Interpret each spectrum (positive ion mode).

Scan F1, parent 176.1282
strong (>30%): 101.0600 [C5H9O2+ (C3H9NO lost)] 140.1069 [C8H14NO+ (2 H2O lost)] 176.1277 [C8H18NO3+ precursor]
medium (5-30%): 55.0550 [C4H7+ (C4H11NO3 lost)] 58.0659 [C3H8N+ (C5H10O3 lost)] 60.0563 70.0658 [C4H8N+ (C4H10O3 lost)] 76.0763 [C3H10NO+ (C5H8O2 lost)] 83.0496 [C5H7O+ (C3H11NO2 lost)] 112.0760 [C6H10NO+ (C2H8O2 lost)] 112.1123 [C7H14N+ (CH2O2 + H2O lost)] 113.0712 115.0868 116.0708 [C5H10NO2+ (C3H8O lost)] 158.1174 [C8H16NO2+ (H2O lost)] 159.0762
weak (<5%): 59.0499 [C3H7O+ (C5H11NO2 lost)] 71.0691 72.0814 [C4H10N+ (C4H8O3 lost)] 82.0656 [C5H8N+ (C3H10O3 lost)] 84.0813 [C5H10N+ (C3H8O3 lost)] 87.0445 96.0811 98.0605 99.0808 [C6H11O+ (C2H7NO2 lost)] 100.0760 114.0552 116.0898 117.0742 130.0863 130.0975 141.1104 149.0118 156.0357 158.0809 158.0926
Interpretation: Likely formula C8H17NO3 ([M+H]+, ion C8H18NO3+). (p = 0.96). RT = 20 s.
Chance of each structure for C8H17NO3 [M+H]+: 5-(2-hydroxypropylamino)pentanoic acid, CC(O)CNCCCCC(=O)O (0.33); 5-(1-hydroxypropan-2-ylamino)pentanoic acid, CC(CO)NCCCCC(=O)O (0.06); none of these (0.61)

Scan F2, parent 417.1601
strong (>30%): 69.0342 [C4H5O+] 72.0814 81.0340 [C5H5O+] 85.0289 [C4H5O2+] 109.0288 [C6H5O2+] 111.0444 [C6H7O2+] 127.0391 [C6H7O3+] 129.0547 [C6H9O3+] 147.0651 [C6H11O4+] 165.0755 [C6H13O5+] 183.0862 [C6H15O6+]
medium (5-30%): 57.0343 [C3H5O+] 61.0291 [C2H5O2+] 70.0657 71.0498 [C4H7O+] 73.0291 [C3H5O2+] 73.0848 83.0497 [C5H7O+] 84.0813 87.0444 [C4H7O2+] 91.0395 [C3H7O3+] 97.0287 [C5H5O2+] 99.0445 [C5H7O2+] 103.0391 [C4H7O3+] 115.0392 [C5H7O3+] 129.1024 157.0497 [C7H9O4+] 169.0505 [C8H9O4+] 171.0652 [C8H11O4+] 183.0503 [C5H11O7+] 187.0602 [C8H11O5+] 189.0750 [C8H13O5+] 199.0598 [C9H11O5+] 207.0861 [C8H15O6+] 255.0698 255.1074 [C9H19O8+ (C6H10O5 lost)]
Interpretation: Likely formula C15H28O13 ([M+H]+, ion C15H29O13+). (p = 0.97). RT = 23 s

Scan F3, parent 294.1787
strong (>30%): 86.0970 [C5H12N+] 294.1791 [C13H25N3NaO3+ precursor]
medium (5-30%): 84.0815 [C5H10N+] 85.0155 120.0811 [C8H10N+ (C5H15N2NaO3 lost)] 129.1024 [C6H13N2O+ (C7H12NNaO2 lost)] 130.0857 [C6H12NO2+ (C7H13N2NaO lost)] 206.1176 [C12H16NO2+ (CH9N2NaO lost)] 261.1833
Interpretation: Likely formula C13H25N3O3 ([M+Na]+, ion C13H25N3NaO3+). Another ion of the same compound would help confirm this. (p = 0.90). RT = 58 s

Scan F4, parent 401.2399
strong (>30%): 72.0814 [C4H10N+] 100.0761 [C5H10NO+] 116.0707 [C5H10NO2+] 159.1126 [C7H15N2O2+] 258.1812 [C12H24N3O3+ (C6H9NO3 lost)] 286.1755 [C13H24N3O4+ (C5H9NO2 lost)]
medium (5-30%): 70.0658 [C4H8N+] 86.0969 [C5H12N+] 152.0710 [C8H10NO2+] 186.1232 [C8H16N3O2+] 187.1079 [C8H15N2O3+] 199.1443 [C10H19N2O2+] 215.1378 401.2365 [C18H33N4O6+ precursor]
weak (<5%): 75.0557 117.0735 123.1228 169.0968 [C8H13N2O2+] 223.1450 [C12H19N2O2+ (C6H14N2O4 lost)] 275.0442 309.1240 344.7808
Interpretation: Likely formula C18H32N4O6 ([M+H]+, ion C18H33N4O6+). Likely class: Carboxylic acids and derivatives. (p = 0.98). RT = 140 s

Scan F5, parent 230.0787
strong (>30%): 70.0657 [C4H8N+ (C7H5NaO3 lost)] 230.0780 [C11H13NNaO3+ precursor]
medium (5-30%): 71.0691 72.0814 [C4H10N+ (C7H3NaO3 lost)] 73.9027 84.9603 86.0969 109.0117 148.0867 185.1328 209.0845 211.1797
Interpretation: Composition C11H13NNaO3+; not identified further. Another ion of the same compound would help confirm this. (p = 0.96). RT = 163 s

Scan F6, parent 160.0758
strong (>30%): 118.0653 [C8H8N+ (C2H2O lost)] 132.0808 [C9H10N+ (CO lost)] 160.0754 [C10H10NO+ precursor]
medium (5-30%): 113.9641 131.0726 131.9741
weak (<5%): 55.9351 72.0815 72.9378 91.0544 105.0704 115.0542 117.0572 117.0697 119.0685 119.0854 130.0649 131.0842 133.0640 133.0842 142.0653
Interpretation: Composition C10H10NO+; not identified further. Possibly formed in the source. (p = 1.00). RT = 167 s

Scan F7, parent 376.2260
strong (>30%): 86.0970 [C5H12N+] 172.1152 [C9H18NS+] 217.1368 [C10H21N2OS+ (C7H13NO3 lost)]
medium (5-30%): 56.0503 [C3H6N+] 104.0531 [C4H10NS+] 245.1313 [C11H21N2O2S+ (C6H13NO2 lost)] 245.1862 [C12H25N2O3+ (C5H9NOS lost)]
weak (<5%): 61.0112 70.0660 114.0550 120.0815 173.1176 218.1390 357.0306
Interpretation: Likely formula C17H33N3O4S ([M+H]+, ion C17H34N3O4S+). (p = 0.99). RT = 183 s

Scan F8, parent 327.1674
strong (>30%): 148.0732 [C7H11NNaO+ (C10H13NO2 lost)] 202.0837 [C10H13NNaO2+ (C7H11NO lost)]
medium (5-30%): 253.1946 327.1657 [C17H24N2NaO3+ precursor]
weak (<5%): 64.0742 67.0551 75.8970 81.0705 95.0861 101.1029 107.0853 131.0848 133.1019 157.1005 159.1173 203.0870 281.1881 281.2235 309.2163
Interpretation: Composition C17H24N2NaO3+; not identified further. Another ion of the same compound would help confirm this. (p = 0.96). RT = 221 s

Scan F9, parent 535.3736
strong (>30%): 84.0813 [C5H10N+] 535.3772 [C30H51N2O6+ precursor]
medium (5-30%): 67.0549 [C5H7+] 81.0704 [C6H9+] 93.0703 [C7H9+] 95.0858 [C7H11+] 101.1079 [C5H13N2+] 107.0860 [C8H11+] 109.1012 [C8H13+] 121.1015 [C9H13+] 123.0806 [C8H11O+] 129.1025 [C6H13N2O+] 130.0861 [C6H12NO2+] 131.0856 [C10H11+] 133.1013 [C10H13+] 143.0854 [C11H11+] 145.1012 [C11H13+] 147.1148 157.1013 [C12H13+] 159.1170 [C12H15+] 173.1320 [C13H17+] 185.1319 [C14H17+] 187.1479 [C14H19+] 197.1323 [C15H17+] 209.1322 [C16H17+] 211.1481 [C16H19+] 213.1629 253.1956 [C19H25+] 269.1898 [C19H25O+] 307.2422 325.2527 [C23H33O+] 335.2368 353.2472 481.3419 [C30H45N2O3+ (3 H2O lost)] 499.3525 [C30H47N2O4+ (2 H2O lost)] 517.3660
Interpretation: Likely formula C30H50N2O6 ([M+H]+, ion C30H51N2O6+). Likely class: Steroids and steroid derivatives. (p = 0.93). RT = 222 s.
Chance of each structure for C30H50N2O6 [M+H]+: CC(C=CC(=O)NC(CCCCN)C(=O)O)C1CCC2C3C(O)C(O)C4CC(O)CCC4(C)C3CCC12C (in silico) (0.10); CC(=CCC(=O)NC(CCCCN)C(=O)O)C1CCC2C3C(O)CC4CC(O)CCC4(C)C3CC(O)C12C (in silico) (0.03); none of these (0.87)

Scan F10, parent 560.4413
strong (>30%): 100.0760 [C5H10NO+] 430.3315 [C27H44NO3+ (C6H14N2O lost)] 560.4417 [C33H58N3O4+ precursor]
medium (5-30%): 112.0761 [C6H10NO+] 412.3220 [C27H42NO2+ (C6H16N2O2 lost)] 431.3360
weak (<5%): 72.0813 [C4H10N+] 114.0920 [C6H12NO+] 158.1057 171.1489 [C9H19N2O+] 174.0381 180.1019 [C10H14NO2+] 373.2151 435.8784 496.0623 541.9521 542.4323 [C33H56N3O3+ (H2O lost)] 543.4150 [C33H55N2O4+ (NH3 lost)]
Interpretation: Likely formula C33H57N3O4 ([M+H]+, ion C33H58N3O4+). (p = 0.74). RT = 247 s.
Chance of each structure for C33H57N3O4 [M+H]+: CC(=O)NCCCCNCCCNC(=O)CC=C(C)C1CCC2C3C(O)CC4CC(O)CCC4(C)C3CCC12C (in silico) (0.17); none of these (0.83)

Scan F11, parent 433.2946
strong (>30%): 109.1017 [C8H13+] 135.1170 [C10H15+] 159.1165 [C12H15+] 277.1791 [C17H25O3+ (C9H16O2 lost)] 397.2708
medium (5-30%): 67.0548 [C5H7+] 69.0705 [C5H9+] 81.0705 [C6H9+] 93.0702 [C7H9+] 95.0860 [C7H11+] 97.0650 [C6H9O+] 105.0702 [C8H9+] 107.0857 [C8H11+] 119.0855 [C9H11+] 121.1012 [C9H13+] 131.0856 [C10H11+] 133.1013 [C10H13+] 145.1011 [C11H13+] 147.1171 [C11H15+] 149.0961 [C10H13O+] 157.1010 [C12H13+] 161.1326 [C12H17+] 163.1114 [C11H15O+] 171.1168 [C13H15+] 173.1326 [C13H17+] 185.1327 [C14H17+] 189.1273 [C13H17O+] 197.1327 [C15H17+] 199.1485 [C15H19+] 211.1477 [C16H19+] 259.1686 [C17H23O2+ (C9H18O3 lost)] 379.2622 414.3075 415.2036 415.2808 415.3266
Interpretation: Composition C26H41O5+; not identified further. (p = 0.99). RT = 249 s.
Chance of each structure for C26H40O5 [M+H]+: CCC1C(=O)C2C3CCC(C(C)CCC(=O)O)C3(C)CC(=O)C2C2(C)CCC(O)CC12 (0.11); none of these (0.89)

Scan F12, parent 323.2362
strong (>30%): 145.1012 [C11H13+ (C12H18O lost)] 323.2369 [C23H31O+ precursor]
medium (5-30%): 81.0704 [C6H9+] 119.0856 [C9H11+] 146.1045 147.1166 [C11H15+ (C12H16O lost)] 157.1012 [C12H13+ (C11H18O lost)] 159.1168 [C12H15+ (C11H16O lost)] 179.1070 197.1330 [C15H17+ (C8H14O lost)] 199.1478 [C15H19+ (C8H12O lost)] 265.1927 305.2253
weak (<5%): 54.0050 54.0415 83.0867 93.0702 [C7H9+] 95.0863 [C7H11+] 105.0705 [C8H9+] 107.0859 [C8H11+] 109.1017 [C8H13+] 117.0710 [C9H9+] 121.1016 [C9H13+] 131.0859 [C10H11+ (C13H20O lost)] 133.1004 [C10H13+ (C13H18O lost)] 145.8311 161.1326 [C12H17+ (C11H14O lost)] 171.1169 180.1037 201.1636 [C15H21+ (C8H10O lost)] 213.1642 [C16H21+ (C7H10O lost)] 215.1432 [C15H19O+ (C8H12 lost)] 227.1793 229.1574 301.0369
Interpretation: Composition C23H31O+; not identified further. (p = 1.00). RT = 253 s

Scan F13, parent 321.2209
strong (>30%): 169.1011 [C13H13+ (C10H16O lost)] 195.1169 [C15H15+ (C8H14O lost)] 213.1274 [C15H17O+ (C8H12 lost)] 239.1438 [C17H19O+ (C6H10 lost)] 277.1945 [C21H25+ (C2H4O lost)] 321.2204 [C23H29O+ precursor]
medium (5-30%): 55.0551 [C4H7+] 81.0704 [C6H9+] 83.0860 [C6H11+] 85.9750 93.0701 [C7H9+] 95.0860 [C7H11+] 97.0652 [C6H9O+] 105.0704 [C8H9+] 107.0857 [C8H11+] 119.0852 [C9H11+] 143.0859 [C11H11+ (C12H18O lost)] 171.1171 [C13H15+ (C10H14O lost)] 179.0846 185.1327 [C14H17+ (C9H12O lost)] 197.1325 [C15H17+ (C8H12O lost)] 209.1328 [C16H17+ (C7H12O lost)] 211.1476 [C16H19+ (C7H10O lost)] 221.1314 223.1478 [C17H19+ (C6H10O lost)] 227.1429 [C16H19O+ (C7H10 lost)] 253.1566 265.1599 [C19H21O+ (C4H8 lost)] 279.1771 303.1596 303.2098 306.0643
weak (<5%): 68.0675
Interpretation: Ion formula probably C23H29O+. (p = 0.75). RT = 255 s

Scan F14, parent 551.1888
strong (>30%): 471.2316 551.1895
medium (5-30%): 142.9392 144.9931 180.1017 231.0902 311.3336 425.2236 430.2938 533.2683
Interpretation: Unassigned. RT = 282 s

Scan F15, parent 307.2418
strong (>30%): 307.2418 [C23H31+ precursor]
medium (5-30%): 95.0858 [C7H11+] 119.0859 [C9H11+ (C14H20 lost)] 145.1013 [C11H13+ (C12H18 lost)] 147.1167 [C11H15+ (C12H16 lost)] 159.1170 [C12H15+ (C11H16 lost)] 197.1328 [C15H17+ (C8H14 lost)] 199.1478 [C15H19+ (C8H12 lost)]
weak (<5%): 55.0549 [C4H7+] 58.0772 67.0548 [C5H7+] 81.0705 [C6H9+] 93.0702 [C7H9+] 105.0700 [C8H9+] 107.0859 [C8H11+] 110.9075 131.0855 [C10H11+ (C13H20 lost)] 133.1015 [C10H13+ (C13H18 lost)] 155.0710 157.1016 [C12H13+ (C11H18 lost)] 161.1330 [C12H17+ (C11H14 lost)] 183.1164 [C14H15+ (C9H16 lost)] 211.1481 [C16H19+ (C7H12 lost)] 213.1630 [C16H21+ (C7H10 lost)] 225.1649 [C17H21+ (C6H10 lost)] 229.1214 237.1646 [C18H21+ (C5H10 lost)] 247.9263 251.1792 [C19H23+ (C4H8 lost)]
Interpretation: Composition C23H31+; not identified further. Possibly formed in the source. (p = 0.94). RT = 332 s

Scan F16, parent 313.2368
strong (>30%): 277.2162 [C18H29O2+ (2 H2O lost)] 295.2262 [C18H31O3+ (H2O lost)]
medium (5-30%): 69.0705 [C5H9+] 71.0862 [C5H11+] 79.0551 [C6H7+] 81.0703 [C6H9+] 93.0700 [C7H9+] 95.0862 [C7H11+] 99.0806 [C6H11O+] 121.1014 [C9H13+ (C9H20O4 lost)] 151.1124 [C10H15O+ (C8H18O3 lost)] 296.2294
weak (<5%): 57.0708 [C4H9+]
Interpretation: Likely formula C18H32O4 ([M+H]+, ion C18H33O4+). (p = 0.79). RT = 358 s

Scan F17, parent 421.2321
strong (>30%): 146.9817 [C2H5NaO4P+] 321.1432 [C12H27NaO6P+ (C6H12O lost)] 421.2316 [C18H39NaO7P+ precursor]
medium (5-30%): 203.0440 [C6H13NaO4P+] 221.0554 [C6H15NaO5P+] 325.2519 371.2576 372.2618
weak (<5%): 77.9951 106.9311 141.0883 [C6H14NaO2+] 147.1169 156.8833 161.1318 177.0270 192.8739 321.1070
Interpretation: [M+Na]+, C18H39O7P, CCCCOCCOP(=O)(OCCOCCCC)OCCOCCCC, Tri(butoxyethyl)phosphate [level 2]. RT = 393 s

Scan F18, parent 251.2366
strong (>30%): 55.0186 [C3H3O+ (C14H28 lost)] 67.0549 [C5H7+ (C12H24O lost)] 69.0705 [C5H9+ (C12H22O lost)] 81.0704 [C6H9+ (C11H22O lost)] 93.0704 [C7H9+ (C10H22O lost)] 95.0859 [C7H11+ (C10H20O lost)] 109.1013 [C8H13+ (C9H18O lost)] 121.1013 [C9H13+ (C8H18O lost)] 135.1169 [C10H15+ (C7H16O lost)] 139.1116 [C9H15O+ (C8H16 lost)] 251.2367 [C17H31O+ precursor]
medium (5-30%): 55.0550 [C4H7+ (C13H24O lost)] 57.0706 [C4H9+ (C13H22O lost)] 71.0497 [C4H7O+ (C13H24 lost)] 71.0862 [C5H11+ (C12H20O lost)] 73.0654 [C4H9O+ (C13H22 lost)] 79.0548 [C6H7+ (C11H24O lost)] 83.0497 [C5H7O+ (C12H24 lost)] 83.0861 [C6H11+ (C11H20O lost)] 85.0652 [C5H9O+ (C12H22 lost)] 97.0652 [C6H9O+ (C11H22 lost)] 97.1016 [C7H13+ (C10H18O lost)] 99.0807 [C6H11O+ (C11H20 lost)] 107.0857 [C8H11+ (C9H20O lost)] 111.1169 [C8H15+ (C9H16O lost)] 123.1169 [C9H15+ (C8H16O lost)] 137.1324 [C10H17+ (C7H14O lost)] 149.1324 [C11H17+ (C6H14O lost)] 163.1484 [C12H19+ (C5H12O lost)] 167.1427 [C11H19O+ (C6H12 lost)] 233.2264 [C17H29+ (H2O lost)]
weak (<5%): 111.0810 [C7H11O+ (C10H20 lost)] 125.0963 [C8H13O+ (C9H18 lost)] 151.1483 [C11H19+ (C6H12O lost)] 177.1624 191.1797 [C14H23+ (C3H8O lost)]
Interpretation: Composition C17H31O+; not identified further. (p = 0.99). RT = 406 s

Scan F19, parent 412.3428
strong (>30%): 86.0969 [C5H12N+] 132.1019 [C6H14NO2+]
medium (5-30%): 57.0706 [C4H9+] 69.0706 [C5H9+] 81.0706 [C6H9+] 95.0859 [C7H11+] 97.1019 [C7H13+] 109.1017 [C8H13+] 121.1012 [C9H13+] 133.1015 [C10H13+] 149.0967 [C10H13O+] 259.7331 366.3363 [C23H44NO2+ (CH2O2 lost)]
weak (<5%): 54.9522 81.9772 83.0863 [C6H11+] 83.8783 118.9517 123.1176 [C9H15+] 229.1312 248.2704 304.8761 395.3299
Interpretation: Composition C24H46NO4+; not identified further. Likely class: Carboxylic acids and derivatives. (p = 1.00). RT = 434 s

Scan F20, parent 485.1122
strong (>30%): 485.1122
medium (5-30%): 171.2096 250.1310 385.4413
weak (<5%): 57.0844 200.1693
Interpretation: Unknown. RT = 452 s

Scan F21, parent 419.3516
strong (>30%): 137.0596 [C8H9O2+] 177.0909 [C11H13O2+] 191.1069 [C12H15O2+]
medium (5-30%): 68.8931 79.0542 [C6H7+] 91.9996 129.9566 135.0152 163.0753 [C10H11O2+]
Interpretation: Composition C27H47O3+; not identified further. (p = 1.00). RT = 497 s

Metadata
Organism: Rattus norvegicus
Instrument: Q Exactive
Extract: methanol-water methanol-water (1:1)
Method: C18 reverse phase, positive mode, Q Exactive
Sleep: ad libitum
Treatment: prebiotic diet (GOS and polydextrose)
Time: time point 3
Strain: Sprague Dawley
Latitude and longitude as deposited: 42.06 N, 87.67 W
Material: feces
Data set: ONR Primary - Stool and Plasma
